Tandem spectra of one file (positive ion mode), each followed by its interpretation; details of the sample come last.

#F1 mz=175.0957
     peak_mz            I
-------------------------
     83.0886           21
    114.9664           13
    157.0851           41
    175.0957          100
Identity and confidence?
C8H15O4+; most likely C8H14O4 as [M+H]+. No structure assigned. (p = 0.96). Elutes at 158 s.
Structure candidates for C8H14O4 [M+H]+, most likely first: Suberic acid, O=C(O)CCCCCCC(=O)O: 0.48; 2,2,3-trimethylpentanedioic acid, CC(CC(=O)O)C(C)(C)C(=O)O: 0.06; 2,5-dimethylhexanedioic acid, CC(CCC(C)C(=O)O)C(=O)O: 0.05; not listed: 0.41
Peak assignments: 175.0957 C8H15O4+ precursor; 157.0851 C8H13O3+ (loss of H2O)

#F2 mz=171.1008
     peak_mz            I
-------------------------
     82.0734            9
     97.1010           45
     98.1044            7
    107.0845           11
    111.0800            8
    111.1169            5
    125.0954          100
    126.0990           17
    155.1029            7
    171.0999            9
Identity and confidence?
Ion formula C9H15O3+; adduct and structure open. (p = 0.98). Elutes at 185 s.
Structure candidates for C9H14O3 [M+H]+, most likely first: 3-butyl-3-methyloxolane-2,5-dione, CCCCC1(C)CC(=O)OC1=O: 0.05; 3,3,4,4-tetramethyloxane-2,6-dione, CC1(C)CC(=O)OC(=O)C1(C)C: 0.05; 3-methyl-3-propyloxane-2,6-dione, CCCC1(C)CCC(=O)OC1=O: 0.03; not listed: 0.87
Peak assignments: 171.0999 C9H15O3+ precursor; 125.0954 C8H13O+ (loss of CH2O2); 111.0800 C7H11O+ (loss of C2H4O2); 107.0845 C8H11+ (loss of CH2O2 + H2O); 97.1010 C7H13+ (loss of C2H2O3)

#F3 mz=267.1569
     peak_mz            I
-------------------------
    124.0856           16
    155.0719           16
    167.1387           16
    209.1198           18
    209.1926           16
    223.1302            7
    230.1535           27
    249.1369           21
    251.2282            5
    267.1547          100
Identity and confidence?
No annotation. Elutes at 208 s.

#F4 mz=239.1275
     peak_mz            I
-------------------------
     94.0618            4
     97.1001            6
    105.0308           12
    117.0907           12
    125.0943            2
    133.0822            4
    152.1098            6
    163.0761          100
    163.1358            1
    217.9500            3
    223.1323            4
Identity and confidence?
C13H19O4+; most likely C13H18O4 as [M+H]+. No structure assigned. Class: Benzene and substituted derivatives. (p = 0.96). Elutes at 247 s.
Structure candidates for C13H18O4 [M+H]+, most likely first: 1-(2-hydroxypropoxy)propan-2-yl benzoate, CC(O)COCC(C)OC(=O)c1ccccc1: 0.30; 3-(3-hydroxypropoxy)propyl benzoate, O=C(OCCCOCCCO)c1ccccc1: 0.12; 2-(2-hydroxypropoxy)propyl benzoate, CC(O)COC(C)COC(=O)c1ccccc1: 0.06; 1-(1-hydroxypropan-2-yloxy)propan-2-yl benzoate, CC(CO)OCC(C)OC(=O)c1ccccc1: 0.06; 2-(1-hydroxypropan-2-yloxy)propyl benzoate, CC(CO)OC(C)COC(=O)c1ccccc1: 0.03; not listed: 0.43
Peak assignments: 163.0761 C10H11O2+ (loss of C3H8O2); 117.0907 C6H13O2+; 97.1001 C7H13+

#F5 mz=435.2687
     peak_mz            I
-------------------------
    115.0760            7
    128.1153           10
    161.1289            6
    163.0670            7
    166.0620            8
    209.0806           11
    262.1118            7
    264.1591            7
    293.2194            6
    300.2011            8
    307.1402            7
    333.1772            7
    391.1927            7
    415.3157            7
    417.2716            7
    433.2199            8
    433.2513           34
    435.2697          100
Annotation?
Not annotated. Elutes at 248 s.

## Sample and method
Sample origin: Homo sapiens
Acquired on: maXis
Preparation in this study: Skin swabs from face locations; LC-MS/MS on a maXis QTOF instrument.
Time: day 1, 24 hours after first use
Material: facial skin swab
Treatment: Colgate facial cleanser
Project: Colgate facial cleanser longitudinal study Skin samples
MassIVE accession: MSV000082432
